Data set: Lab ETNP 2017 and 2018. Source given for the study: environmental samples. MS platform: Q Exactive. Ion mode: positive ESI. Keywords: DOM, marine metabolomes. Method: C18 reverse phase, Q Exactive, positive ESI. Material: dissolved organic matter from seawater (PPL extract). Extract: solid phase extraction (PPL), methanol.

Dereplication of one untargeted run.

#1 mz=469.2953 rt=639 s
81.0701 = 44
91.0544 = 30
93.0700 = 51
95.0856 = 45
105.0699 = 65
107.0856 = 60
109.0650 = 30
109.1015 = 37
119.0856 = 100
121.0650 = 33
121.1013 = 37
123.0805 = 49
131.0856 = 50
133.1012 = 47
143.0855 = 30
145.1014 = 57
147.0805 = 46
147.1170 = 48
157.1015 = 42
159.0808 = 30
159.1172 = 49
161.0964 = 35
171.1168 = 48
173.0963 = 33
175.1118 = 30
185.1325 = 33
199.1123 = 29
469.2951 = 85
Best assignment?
Composition C29H41O5+; not identified further.
Assigned peaks: m/z 469.2951 precursor; m/z 199.1123 C14H15O+; m/z 185.1325 C14H17+; m/z 175.1118 C12H15O+; m/z 173.0963 C12H13O+; m/z 171.1168 C13H15+; m/z 161.0964 C11H13O+; m/z 159.1172 C12H15+; m/z 159.0808 C11H11O+; m/z 157.1015 C12H13+; m/z 147.1170 C11H15+; m/z 147.0805 C10H11O+; m/z 145.1014 C11H13+; m/z 143.0855 C11H11+; m/z 133.1012 C10H13+; m/z 131.0856 C10H11+; m/z 123.0805 C8H11O+; m/z 121.1013 C9H13+; m/z 121.0650 C8H9O+; m/z 119.0856 C9H11+; m/z 109.1015 C8H13+; m/z 109.0650 C7H9O+; m/z 107.0856 C8H11+; m/z 105.0699 C8H9+; m/z 95.0856 C7H11+; m/z 93.0700 C7H9+; m/z 91.0544 C7H7+; m/z 81.0701 C6H9+

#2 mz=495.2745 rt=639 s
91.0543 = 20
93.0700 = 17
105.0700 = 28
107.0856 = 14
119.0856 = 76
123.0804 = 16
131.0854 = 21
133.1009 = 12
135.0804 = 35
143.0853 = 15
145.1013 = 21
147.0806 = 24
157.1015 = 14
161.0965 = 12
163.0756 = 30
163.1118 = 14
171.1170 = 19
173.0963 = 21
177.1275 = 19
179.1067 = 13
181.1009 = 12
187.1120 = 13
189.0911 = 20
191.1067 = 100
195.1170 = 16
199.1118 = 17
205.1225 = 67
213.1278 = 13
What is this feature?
Composition C30H39O6+; not identified further.
Assigned peaks: m/z 213.1278 C15H17O+; m/z 205.1225 C13H17O2+; m/z 199.1118 C14H15O+; m/z 195.1170 C15H15+; m/z 191.1067 C12H15O2+; m/z 189.0911 C12H13O2+; m/z 187.1120 C13H15O+; m/z 181.1009 C14H13+; m/z 179.1067 C11H15O2+; m/z 177.1275 C12H17O+; m/z 173.0963 C12H13O+; m/z 171.1170 C13H15+; m/z 163.1118 C11H15O+; m/z 163.0756 C10H11O2+; m/z 161.0965 C11H13O+; m/z 157.1015 C12H13+; m/z 147.0806 C10H11O+; m/z 145.1013 C11H13+; m/z 143.0853 C11H11+; m/z 135.0804 C9H11O+; m/z 133.1009 C10H13+; m/z 131.0854 C10H11+; m/z 123.0804 C8H11O+; m/z 119.0856 C9H11+; m/z 107.0856 C8H11+; m/z 105.0700 C8H9+; m/z 93.0700 C7H9+; m/z 91.0543 C7H7+

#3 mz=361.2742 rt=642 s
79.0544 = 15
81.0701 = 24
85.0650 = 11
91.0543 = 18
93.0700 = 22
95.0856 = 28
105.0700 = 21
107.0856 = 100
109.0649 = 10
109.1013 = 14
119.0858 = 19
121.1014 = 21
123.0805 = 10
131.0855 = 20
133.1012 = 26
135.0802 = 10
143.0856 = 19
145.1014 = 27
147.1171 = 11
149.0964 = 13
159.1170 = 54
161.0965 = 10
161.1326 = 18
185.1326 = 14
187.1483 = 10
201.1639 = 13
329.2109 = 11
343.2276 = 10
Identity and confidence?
Ion C23H37O3+, likely [M+H]+ of C23H36O3; structure open.
Assigned peaks: m/z 201.1639 C15H21+; m/z 187.1483 C14H19+; m/z 185.1326 C14H17+; m/z 161.1326 C12H17+; m/z 161.0965 C11H13O+; m/z 159.1170 C12H15+; m/z 149.0964 C10H13O+; m/z 147.1171 C11H15+; m/z 145.1014 C11H13+; m/z 143.0856 C11H11+; m/z 135.0802 C9H11O+; m/z 133.1012 C10H13+; m/z 131.0855 C10H11+; m/z 123.0805 C8H11O+; m/z 121.1014 C9H13+; m/z 119.0858 C9H11+; m/z 109.1013 C8H13+; m/z 109.0649 C7H9O+; m/z 107.0856 C8H11+; m/z 105.0700 C8H9+; m/z 95.0856 C7H11+; m/z 93.0700 C7H9+; m/z 91.0543 C7H7+; m/z 85.0650 C5H9O+; m/z 81.0701 C6H9+; m/z 79.0544 C6H7+

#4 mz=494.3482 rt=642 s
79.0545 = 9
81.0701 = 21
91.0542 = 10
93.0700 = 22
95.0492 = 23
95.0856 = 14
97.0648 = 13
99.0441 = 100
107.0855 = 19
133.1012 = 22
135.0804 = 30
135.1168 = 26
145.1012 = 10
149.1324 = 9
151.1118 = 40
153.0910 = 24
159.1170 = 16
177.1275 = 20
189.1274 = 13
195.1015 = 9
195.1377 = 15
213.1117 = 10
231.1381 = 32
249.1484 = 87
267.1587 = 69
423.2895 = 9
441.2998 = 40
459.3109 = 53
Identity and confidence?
Composition C28H48NO6+; not identified further.
Assigned peaks: m/z 459.3109 C28H43O5+ loss of H2O + NH3; m/z 441.2998 C28H41O4+ loss of 2 H2O + NH3; m/z 423.2895 C28H39O3+ loss of H9NO3; m/z 267.1587 C15H23O4+; m/z 249.1484 C15H21O3+; m/z 231.1381 C15H19O2+; m/z 213.1117 C11H17O4+; m/z 195.1377 C12H19O2+; m/z 195.1015 C11H15O3+; m/z 189.1274 C13H17O+; m/z 177.1275 C12H17O+; m/z 159.1170 C12H15+; m/z 153.0910 C9H13O2+; m/z 151.1118 C10H15O+; m/z 149.1324 C11H17+; m/z 145.1012 C11H13+; m/z 135.1168 C10H15+; m/z 135.0804 C9H11O+; m/z 133.1012 C10H13+; m/z 107.0855 C8H11+; m/z 99.0441 C5H7O2+; m/z 97.0648 C6H9O+; m/z 95.0856 C7H11+; m/z 95.0492 C6H7O+; m/z 93.0700 C7H9+; m/z 91.0542 C7H7+; m/z 81.0701 C6H9+; m/z 79.0545 C6H7+

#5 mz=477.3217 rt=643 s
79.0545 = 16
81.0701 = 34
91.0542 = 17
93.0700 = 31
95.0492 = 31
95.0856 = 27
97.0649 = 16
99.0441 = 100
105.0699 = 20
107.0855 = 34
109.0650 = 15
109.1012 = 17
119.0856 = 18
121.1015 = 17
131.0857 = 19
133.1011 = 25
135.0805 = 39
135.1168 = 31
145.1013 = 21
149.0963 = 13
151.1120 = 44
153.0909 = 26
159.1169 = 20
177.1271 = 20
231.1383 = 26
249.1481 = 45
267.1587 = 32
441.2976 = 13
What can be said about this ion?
Composition C28H45O6+; not identified further.
Assigned peaks: m/z 267.1587 C15H23O4+; m/z 249.1481 C15H21O3+; m/z 231.1383 C15H19O2+; m/z 177.1271 C12H17O+; m/z 159.1169 C12H15+; m/z 153.0909 C9H13O2+; m/z 151.1120 C10H15O+; m/z 149.0963 C10H13O+; m/z 145.1013 C11H13+; m/z 135.1168 C10H15+; m/z 135.0805 C9H11O+; m/z 133.1011 C10H13+; m/z 131.0857 C10H11+; m/z 121.1015 C9H13+; m/z 119.0856 C9H11+; m/z 109.1012 C8H13+; m/z 109.0650 C7H9O+; m/z 107.0855 C8H11+; m/z 105.0699 C8H9+; m/z 99.0441 C5H7O2+; m/z 97.0649 C6H9O+; m/z 95.0856 C7H11+; m/z 95.0492 C6H7O+; m/z 93.0700 C7H9+; m/z 91.0542 C7H7+; m/z 81.0701 C6H9+; m/z 79.0545 C6H7+

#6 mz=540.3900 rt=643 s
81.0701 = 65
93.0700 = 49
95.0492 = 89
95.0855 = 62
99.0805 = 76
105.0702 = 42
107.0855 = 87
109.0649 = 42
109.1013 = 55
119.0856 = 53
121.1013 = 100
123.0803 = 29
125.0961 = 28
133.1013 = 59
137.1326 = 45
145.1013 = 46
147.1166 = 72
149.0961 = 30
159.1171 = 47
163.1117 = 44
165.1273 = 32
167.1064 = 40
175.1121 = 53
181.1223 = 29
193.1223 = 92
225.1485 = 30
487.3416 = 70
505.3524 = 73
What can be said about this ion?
Ion C30H54NO7+, likely [M+NH4]+ of C30H50O7; structure open.
Assigned peaks: m/z 505.3524 C30H49O6+ loss of H2O + NH3; m/z 487.3416 C30H47O5+ loss of 2 H2O + NH3; m/z 225.1485 C13H21O3+; m/z 193.1223 C12H17O2+; m/z 181.1223 C11H17O2+; m/z 175.1121 C12H15O+; m/z 167.1064 C10H15O2+; m/z 165.1273 C11H17O+; m/z 163.1117 C11H15O+; m/z 159.1171 C12H15+; m/z 149.0961 C10H13O+; m/z 147.1166 C11H15+; m/z 145.1013 C11H13+; m/z 137.1326 C10H17+; m/z 133.1013 C10H13+; m/z 125.0961 C8H13O+; m/z 123.0803 C8H11O+; m/z 121.1013 C9H13+; m/z 119.0856 C9H11+; m/z 109.1013 C8H13+; m/z 109.0649 C7H9O+; m/z 107.0855 C8H11+; m/z 105.0702 C8H9+; m/z 99.0805 C6H11O+; m/z 95.0855 C7H11+; m/z 95.0492 C6H7O+; m/z 93.0700 C7H9+; m/z 81.0701 C6H9+

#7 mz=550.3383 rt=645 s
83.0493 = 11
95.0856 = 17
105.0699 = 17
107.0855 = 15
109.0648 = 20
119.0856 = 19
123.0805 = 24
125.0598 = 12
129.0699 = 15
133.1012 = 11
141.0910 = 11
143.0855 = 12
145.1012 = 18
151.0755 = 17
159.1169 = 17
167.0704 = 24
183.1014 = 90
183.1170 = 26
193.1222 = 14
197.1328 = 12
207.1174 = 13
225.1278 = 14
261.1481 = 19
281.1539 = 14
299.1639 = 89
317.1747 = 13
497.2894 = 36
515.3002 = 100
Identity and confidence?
Ion C30H48NO8+, likely [M+NH4]+ of C30H44O8; structure open.
Assigned peaks: m/z 515.3002 C30H43O7+ loss of H2O + NH3; m/z 497.2894 C30H41O6+ loss of 2 H2O + NH3; m/z 317.1747 C19H25O4+; m/z 299.1639 C19H23O3+; m/z 281.1539 C19H21O2+; m/z 261.1481 C16H21O3+; m/z 225.1278 C16H17O+; m/z 207.1174 C16H15+; m/z 197.1328 C15H17+; m/z 193.1222 C12H17O2+; m/z 183.1170 C14H15+; m/z 183.1014 C10H15O3+; m/z 167.0704 C9H11O3+; m/z 159.1169 C12H15+; m/z 151.0755 C9H11O2+; m/z 145.1012 C11H13+; m/z 143.0855 C11H11+; m/z 141.0910 C8H13O2+; m/z 133.1012 C10H13+; m/z 129.0699 C10H9+; m/z 125.0598 C7H9O2+; m/z 123.0805 C8H11O+; m/z 119.0856 C9H11+; m/z 109.0648 C7H9O+; m/z 107.0855 C8H11+; m/z 105.0699 C8H9+; m/z 95.0856 C7H11+; m/z 83.0493 C5H7O+

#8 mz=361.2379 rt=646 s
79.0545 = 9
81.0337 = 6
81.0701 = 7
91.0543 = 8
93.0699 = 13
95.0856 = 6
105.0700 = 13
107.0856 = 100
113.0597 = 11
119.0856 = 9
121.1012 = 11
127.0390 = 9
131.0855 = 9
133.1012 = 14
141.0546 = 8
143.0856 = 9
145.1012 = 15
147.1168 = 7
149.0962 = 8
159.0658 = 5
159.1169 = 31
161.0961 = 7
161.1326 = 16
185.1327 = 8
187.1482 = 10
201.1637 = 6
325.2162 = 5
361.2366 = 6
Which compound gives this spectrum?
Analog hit: Bufalin | CC12CCC(O)CC1CCC1C2CCC2(C)C(c3ccc(=O)oc3)CCC12O | [M+H]+ | delta -26.0157 | -C2H2. Formula C22H32O4, [M+H]+. The formula is firmer than the structure.
Assigned peaks: m/z 361.2366 precursor; m/z 325.2162 C22H29O2+ loss of 2 H2O; m/z 187.1482 C14H19+; m/z 185.1327 C14H17+; m/z 161.1326 C12H17+; m/z 161.0961 C11H13O+; m/z 159.1169 C12H15+; m/z 147.1168 C11H15+; m/z 145.1012 C11H13+; m/z 143.0856 C11H11+; m/z 133.1012 C10H13+; m/z 131.0855 C10H11+; m/z 121.1012 C9H13+; m/z 119.0856 C9H11+; m/z 107.0856 C8H11+; m/z 105.0700 C8H9+; m/z 95.0856 C7H11+; m/z 93.0699 C7H9+; m/z 91.0543 C7H7+; m/z 81.0701 C6H9+; m/z 81.0337 C5H5O+; m/z 79.0545 C6H7+

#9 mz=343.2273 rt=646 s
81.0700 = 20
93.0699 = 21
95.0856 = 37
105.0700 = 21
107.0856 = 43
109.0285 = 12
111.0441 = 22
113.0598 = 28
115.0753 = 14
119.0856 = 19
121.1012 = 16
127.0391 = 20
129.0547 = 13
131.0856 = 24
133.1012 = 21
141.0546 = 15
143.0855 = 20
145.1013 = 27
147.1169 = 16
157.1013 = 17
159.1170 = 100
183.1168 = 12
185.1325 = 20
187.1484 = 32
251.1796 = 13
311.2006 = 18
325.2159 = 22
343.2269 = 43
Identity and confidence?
Composition C22H31O3+; not identified further.
Assigned peaks: m/z 343.2269 precursor; m/z 325.2159 C22H29O2+ loss of H2O; m/z 311.2006 C21H27O2+ loss of CH4O; m/z 251.1796 C19H23+ loss of C3H8O3; m/z 187.1484 C14H19+; m/z 185.1325 C14H17+; m/z 183.1168 C14H15+; m/z 159.1170 C12H15+; m/z 157.1013 C12H13+; m/z 147.1169 C11H15+; m/z 145.1013 C11H13+; m/z 143.0855 C11H11+; m/z 141.0546 C7H9O3+; m/z 133.1012 C10H13+; m/z 131.0856 C10H11+; m/z 129.0547 C6H9O3+; m/z 127.0391 C6H7O3+; m/z 121.1012 C9H13+; m/z 119.0856 C9H11+; m/z 115.0753 C6H11O2+; m/z 113.0598 C6H9O2+; m/z 111.0441 C6H7O2+; m/z 109.0285 C6H5O2+; m/z 107.0856 C8H11+; m/z 105.0700 C8H9+; m/z 95.0856 C7H11+; m/z 93.0699 C7H9+; m/z 81.0700 C6H9+

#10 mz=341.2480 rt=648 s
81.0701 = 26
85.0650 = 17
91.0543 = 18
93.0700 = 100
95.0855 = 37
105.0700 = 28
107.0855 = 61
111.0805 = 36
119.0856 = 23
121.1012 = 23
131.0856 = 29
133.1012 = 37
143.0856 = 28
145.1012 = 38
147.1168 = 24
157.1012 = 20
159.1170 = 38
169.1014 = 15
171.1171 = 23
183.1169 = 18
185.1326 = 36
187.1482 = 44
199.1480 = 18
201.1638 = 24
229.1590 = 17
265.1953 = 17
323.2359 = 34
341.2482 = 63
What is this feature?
Composition C23H33O2+; not identified further.
Assigned peaks: m/z 341.2482 precursor; m/z 323.2359 C23H31O+ loss of H2O; m/z 265.1953 C20H25+ loss of C3H8O2; m/z 229.1590 C16H21O+; m/z 201.1638 C15H21+; m/z 199.1480 C15H19+; m/z 187.1482 C14H19+; m/z 185.1326 C14H17+; m/z 183.1169 C14H15+; m/z 171.1171 C13H15+; m/z 169.1014 C13H13+; m/z 159.1170 C12H15+; m/z 157.1012 C12H13+; m/z 147.1168 C11H15+; m/z 145.1012 C11H13+; m/z 143.0856 C11H11+; m/z 133.1012 C10H13+; m/z 131.0856 C10H11+; m/z 121.1012 C9H13+; m/z 119.0856 C9H11+; m/z 111.0805 C7H11O+; m/z 107.0855 C8H11+; m/z 105.0700 C8H9+; m/z 95.0855 C7H11+; m/z 93.0700 C7H9+; m/z 91.0543 C7H7+; m/z 85.0650 C5H9O+; m/z 81.0701 C6H9+

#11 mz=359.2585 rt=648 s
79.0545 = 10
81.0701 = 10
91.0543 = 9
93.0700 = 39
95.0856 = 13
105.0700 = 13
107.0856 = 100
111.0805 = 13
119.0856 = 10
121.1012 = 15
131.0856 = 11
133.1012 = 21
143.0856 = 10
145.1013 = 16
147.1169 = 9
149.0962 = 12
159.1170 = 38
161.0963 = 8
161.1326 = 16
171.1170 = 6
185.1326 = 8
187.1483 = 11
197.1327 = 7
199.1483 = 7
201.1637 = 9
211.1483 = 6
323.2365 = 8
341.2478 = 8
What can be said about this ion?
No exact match. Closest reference: Bufalin, CC12CCC(O)CC1CCC1C2CCC2(C)C(c3ccc(=O)oc3)CCC12O ([M+H]+ 387.2530), shifted by -27.9949 (-CO). Ion C23H35O3+, neutral C23H34O3. The formula is firmer than the structure.
Assigned peaks: m/z 341.2478 C23H33O2+ loss of H2O; m/z 323.2365 C23H31O+ loss of 2 H2O; m/z 199.1483 C15H19+; m/z 197.1327 C15H17+; m/z 187.1483 C14H19+; m/z 185.1326 C14H17+; m/z 171.1170 C13H15+; m/z 161.1326 C12H17+; m/z 161.0963 C11H13O+; m/z 159.1170 C12H15+; m/z 147.1169 C11H15+; m/z 145.1013 C11H13+; m/z 143.0856 C11H11+; m/z 133.1012 C10H13+; m/z 131.0856 C10H11+; m/z 121.1012 C9H13+; m/z 119.0856 C9H11+; m/z 107.0856 C8H11+; m/z 105.0700 C8H9+; m/z 95.0856 C7H11+; m/z 93.0700 C7H9+; m/z 91.0543 C7H7+; m/z 81.0701 C6H9+; m/z 79.0545 C6H7+

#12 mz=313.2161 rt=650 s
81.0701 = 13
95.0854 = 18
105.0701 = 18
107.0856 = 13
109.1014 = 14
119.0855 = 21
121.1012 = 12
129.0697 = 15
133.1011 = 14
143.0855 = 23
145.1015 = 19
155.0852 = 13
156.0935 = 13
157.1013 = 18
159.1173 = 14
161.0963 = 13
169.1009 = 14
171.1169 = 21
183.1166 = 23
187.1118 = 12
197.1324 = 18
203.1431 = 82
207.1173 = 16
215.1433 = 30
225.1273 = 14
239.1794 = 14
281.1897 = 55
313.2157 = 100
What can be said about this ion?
Composition C21H29O2+; not identified further.
Assigned peaks: m/z 313.2157 precursor; m/z 281.1897 C20H25O+ loss of CH4O; m/z 239.1794 C18H23+ loss of C3H6O2; m/z 225.1273 C16H17O+ loss of C5H12O; m/z 215.1433 C15H19O+ loss of C6H10O; m/z 203.1431 C14H19O+; m/z 197.1324 C15H17+; m/z 187.1118 C13H15O+; m/z 183.1166 C14H15+; m/z 171.1169 C13H15+; m/z 169.1009 C13H13+; m/z 161.0963 C11H13O+; m/z 159.1173 C12H15+; m/z 157.1013 C12H13+; m/z 156.0935 C12H12+•; m/z 155.0852 C12H11+; m/z 145.1015 C11H13+; m/z 143.0855 C11H11+; m/z 133.1011 C10H13+; m/z 129.0697 C10H9+; m/z 121.1012 C9H13+; m/z 119.0855 C9H11+; m/z 109.1014 C8H13+; m/z 107.0856 C8H11+; m/z 105.0701 C8H9+; m/z 95.0854 C7H11+; m/z 81.0701 C6H9+

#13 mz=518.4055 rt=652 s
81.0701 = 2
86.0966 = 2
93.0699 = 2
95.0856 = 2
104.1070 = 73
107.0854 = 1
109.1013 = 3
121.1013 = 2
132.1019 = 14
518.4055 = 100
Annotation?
Composition C28H56NO7+; not identified further.
Assigned peaks: m/z 518.4055 precursor; m/z 132.1019 C6H14NO2+; m/z 104.1070 C5H14NO+

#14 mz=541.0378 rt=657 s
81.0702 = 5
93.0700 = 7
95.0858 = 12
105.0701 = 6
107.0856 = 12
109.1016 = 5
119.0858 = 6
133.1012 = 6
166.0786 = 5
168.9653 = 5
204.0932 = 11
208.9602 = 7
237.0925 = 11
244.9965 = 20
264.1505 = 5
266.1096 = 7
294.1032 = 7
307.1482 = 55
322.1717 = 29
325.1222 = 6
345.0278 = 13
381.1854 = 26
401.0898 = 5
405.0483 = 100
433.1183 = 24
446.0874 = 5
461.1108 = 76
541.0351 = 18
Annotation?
Ion C27H27Br2O2+, likely [M+H]+ of C27H26Br2O2; structure open.
Assigned peaks: m/z 541.0351 precursor; m/z 461.1108 C27H26BrO2+ loss of HBr; m/z 405.0483 C23H18BrO2+; m/z 401.0898 C25H22Br+; m/z 345.0278 C21H14Br+; m/z 244.9965 C13H10Br+; m/z 208.9602 C9H6BrO+; m/z 204.0932 C16H12+•; m/z 168.9653 C7H6Br+; m/z 133.1012 C10H13+; m/z 119.0858 C9H11+; m/z 109.1016 C8H13+; m/z 107.0856 C8H11+; m/z 105.0701 C8H9+; m/z 95.0858 C7H11+; m/z 93.0700 C7H9+; m/z 81.0702 C6H9+

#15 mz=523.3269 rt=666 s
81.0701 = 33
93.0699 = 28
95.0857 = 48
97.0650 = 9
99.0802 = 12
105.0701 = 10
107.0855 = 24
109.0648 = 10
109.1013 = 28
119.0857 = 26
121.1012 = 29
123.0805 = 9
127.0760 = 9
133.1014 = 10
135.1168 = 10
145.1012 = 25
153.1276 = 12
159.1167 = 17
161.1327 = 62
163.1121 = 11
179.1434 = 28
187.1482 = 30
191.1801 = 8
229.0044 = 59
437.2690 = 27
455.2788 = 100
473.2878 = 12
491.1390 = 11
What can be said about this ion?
Composition C29H47O8+; not identified further.
Assigned peaks: m/z 455.2788 C28H39O5+ loss of CH8O3; m/z 437.2690 C28H37O4+ loss of CH10O4; m/z 191.1801 C14H23+; m/z 187.1482 C14H19+; m/z 179.1434 C12H19O+; m/z 163.1121 C11H15O+; m/z 161.1327 C12H17+; m/z 159.1167 C12H15+; m/z 153.1276 C10H17O+; m/z 145.1012 C11H13+; m/z 135.1168 C10H15+; m/z 133.1014 C10H13+; m/z 127.0760 C7H11O2+; m/z 123.0805 C8H11O+; m/z 121.1012 C9H13+; m/z 119.0857 C9H11+; m/z 109.1013 C8H13+; m/z 109.0648 C7H9O+; m/z 107.0855 C8H11+; m/z 105.0701 C8H9+; m/z 99.0802 C6H11O+; m/z 97.0650 C6H9O+; m/z 95.0857 C7H11+; m/z 93.0699 C7H9+; m/z 81.0701 C6H9+

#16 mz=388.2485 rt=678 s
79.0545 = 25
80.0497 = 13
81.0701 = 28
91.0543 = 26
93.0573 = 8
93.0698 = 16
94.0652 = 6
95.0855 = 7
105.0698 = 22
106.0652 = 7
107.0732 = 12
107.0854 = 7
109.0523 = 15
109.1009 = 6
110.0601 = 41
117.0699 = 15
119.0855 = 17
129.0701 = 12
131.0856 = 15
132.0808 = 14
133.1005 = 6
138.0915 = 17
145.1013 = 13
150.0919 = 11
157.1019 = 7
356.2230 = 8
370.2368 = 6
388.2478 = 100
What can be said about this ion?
Composition C23H34NO4+; not identified further.
Assigned peaks: m/z 388.2478 precursor; m/z 370.2368 C23H32NO3+ loss of H2O; m/z 356.2230 C22H30NO3+ loss of CH4O; m/z 157.1019 C12H13+; m/z 150.0919 C9H12NO+; m/z 145.1013 C11H13+; m/z 138.0915 C8H12NO+; m/z 133.1005 C10H13+; m/z 132.0808 C9H10N+; m/z 131.0856 C10H11+; m/z 129.0701 C10H9+; m/z 119.0855 C9H11+; m/z 117.0699 C9H9+; m/z 110.0601 C6H8NO+; m/z 109.1009 C8H13+; m/z 109.0523 C6H7NO+•; m/z 107.0854 C8H11+; m/z 107.0732 C7H9N+•; m/z 106.0652 C7H8N+; m/z 105.0698 C8H9+; m/z 95.0855 C7H11+; m/z 94.0652 C6H8N+; m/z 93.0698 C7H9+; m/z 91.0543 C7H7+; m/z 81.0701 C6H9+; m/z 80.0497 C5H6N+; m/z 79.0545 C6H7+

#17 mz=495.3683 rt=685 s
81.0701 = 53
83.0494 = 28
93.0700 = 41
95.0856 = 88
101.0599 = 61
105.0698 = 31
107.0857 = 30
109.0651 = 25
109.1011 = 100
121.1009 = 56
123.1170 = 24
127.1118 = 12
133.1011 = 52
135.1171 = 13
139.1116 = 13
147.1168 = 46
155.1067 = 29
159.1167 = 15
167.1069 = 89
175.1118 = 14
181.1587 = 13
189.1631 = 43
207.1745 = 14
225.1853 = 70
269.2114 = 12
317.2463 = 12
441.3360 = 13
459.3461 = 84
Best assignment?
Ion C29H51O6+, likely [M+H]+ of C29H50O6; structure open.
Assigned peaks: m/z 459.3461 C29H47O4+ loss of 2 H2O; m/z 441.3360 C29H45O3+ loss of 3 H2O; m/z 269.2114 C16H29O3+; m/z 225.1853 C14H25O2+; m/z 207.1745 C14H23O+; m/z 189.1631 C14H21+; m/z 181.1587 C12H21O+; m/z 175.1118 C12H15O+; m/z 167.1069 C10H15O2+; m/z 159.1167 C12H15+; m/z 155.1067 C9H15O2+; m/z 147.1168 C11H15+; m/z 139.1116 C9H15O+; m/z 135.1171 C10H15+; m/z 133.1011 C10H13+; m/z 127.1118 C8H15O+; m/z 123.1170 C9H15+; m/z 121.1009 C9H13+; m/z 109.1011 C8H13+; m/z 109.0651 C7H9O+; m/z 107.0857 C8H11+; m/z 105.0698 C8H9+; m/z 101.0599 C5H9O2+; m/z 95.0856 C7H11+; m/z 93.0700 C7H9+; m/z 83.0494 C5H7O+; m/z 81.0701 C6H9+

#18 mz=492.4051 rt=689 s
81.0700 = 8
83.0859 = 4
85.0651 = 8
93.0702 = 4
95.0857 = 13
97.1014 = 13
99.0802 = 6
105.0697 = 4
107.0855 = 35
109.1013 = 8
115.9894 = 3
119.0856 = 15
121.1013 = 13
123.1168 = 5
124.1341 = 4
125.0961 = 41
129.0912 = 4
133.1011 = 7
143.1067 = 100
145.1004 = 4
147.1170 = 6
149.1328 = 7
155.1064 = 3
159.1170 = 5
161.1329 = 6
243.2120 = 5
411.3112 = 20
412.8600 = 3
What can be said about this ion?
Ion C30H54NO4+, likely [M+NH4]+ of C30H50O4; structure open.
Assigned peaks: m/z 161.1329 C12H17+; m/z 159.1170 C12H15+; m/z 149.1328 C11H17+; m/z 147.1170 C11H15+; m/z 143.1067 C8H15O2+; m/z 133.1011 C10H13+; m/z 129.0912 C7H13O2+; m/z 125.0961 C8H13O+; m/z 123.1168 C9H15+; m/z 121.1013 C9H13+; m/z 119.0856 C9H11+; m/z 109.1013 C8H13+; m/z 107.0855 C8H11+; m/z 105.0697 C8H9+; m/z 99.0802 C6H11O+; m/z 97.1014 C7H13+; m/z 95.0857 C7H11+; m/z 93.0702 C7H9+; m/z 85.0651 C5H9O+; m/z 83.0859 C6H11+; m/z 81.0700 C6H9+

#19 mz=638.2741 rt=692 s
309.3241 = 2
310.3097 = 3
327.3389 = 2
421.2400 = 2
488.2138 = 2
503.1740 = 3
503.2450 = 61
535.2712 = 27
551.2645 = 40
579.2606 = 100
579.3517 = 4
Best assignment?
Not annotated.

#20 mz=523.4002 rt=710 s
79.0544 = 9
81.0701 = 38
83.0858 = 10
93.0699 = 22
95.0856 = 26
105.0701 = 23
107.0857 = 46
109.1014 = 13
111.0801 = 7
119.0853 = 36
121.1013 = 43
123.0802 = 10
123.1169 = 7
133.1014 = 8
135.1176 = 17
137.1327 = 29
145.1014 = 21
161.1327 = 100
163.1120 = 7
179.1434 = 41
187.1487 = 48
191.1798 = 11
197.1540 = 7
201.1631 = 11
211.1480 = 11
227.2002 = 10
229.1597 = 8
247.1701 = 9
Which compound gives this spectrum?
Ion C31H55O6+, likely [M+H]+ of C31H54O6; structure open.
Assigned peaks: m/z 247.1701 C16H23O2+; m/z 229.1597 C16H21O+; m/z 227.2002 C14H27O2+; m/z 211.1480 C16H19+; m/z 201.1631 C15H21+; m/z 197.1540 C12H21O2+; m/z 191.1798 C14H23+; m/z 187.1487 C14H19+; m/z 179.1434 C12H19O+; m/z 163.1120 C11H15O+; m/z 161.1327 C12H17+; m/z 145.1014 C11H13+; m/z 137.1327 C10H17+; m/z 135.1176 C10H15+; m/z 133.1014 C10H13+; m/z 123.1169 C9H15+; m/z 123.0802 C8H11O+; m/z 121.1013 C9H13+; m/z 119.0853 C9H11+; m/z 111.0801 C7H11O+; m/z 109.1014 C8H13+; m/z 107.0857 C8H11+; m/z 105.0701 C8H9+; m/z 95.0856 C7H11+; m/z 93.0699 C7H9+; m/z 83.0858 C6H11+; m/z 81.0701 C6H9+; m/z 79.0544 C6H7+

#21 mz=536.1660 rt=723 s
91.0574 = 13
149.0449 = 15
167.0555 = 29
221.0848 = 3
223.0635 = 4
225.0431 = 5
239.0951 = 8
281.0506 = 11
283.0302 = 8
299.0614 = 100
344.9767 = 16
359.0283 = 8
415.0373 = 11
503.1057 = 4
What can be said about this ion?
No confident match or formula.

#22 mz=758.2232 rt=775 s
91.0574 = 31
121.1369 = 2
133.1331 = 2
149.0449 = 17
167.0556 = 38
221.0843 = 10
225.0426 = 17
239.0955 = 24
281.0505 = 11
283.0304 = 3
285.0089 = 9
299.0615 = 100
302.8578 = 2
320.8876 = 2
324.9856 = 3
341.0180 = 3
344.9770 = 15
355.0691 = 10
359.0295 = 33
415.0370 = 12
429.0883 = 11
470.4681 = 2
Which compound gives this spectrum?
Not annotated.

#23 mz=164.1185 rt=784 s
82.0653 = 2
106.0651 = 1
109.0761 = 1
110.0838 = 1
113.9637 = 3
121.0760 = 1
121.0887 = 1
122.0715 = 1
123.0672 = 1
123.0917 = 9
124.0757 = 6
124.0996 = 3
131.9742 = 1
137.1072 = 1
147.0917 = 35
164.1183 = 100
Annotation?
Ion C9H14N3+, likely [M+H]+ of C9H13N3; structure open.
Assigned peaks: m/z 164.1183 precursor; m/z 147.0917 C9H11N2+ loss of NH3; m/z 137.1072 C8H13N2+ loss of HCN; m/z 123.0917 C7H11N2+ loss of C2H3N; m/z 121.0760 C7H9N2+ loss of C2H5N; m/z 106.0651 C7H8N+ loss of C2H6N2; m/z 82.0653 C5H8N+ loss of C4H6N2
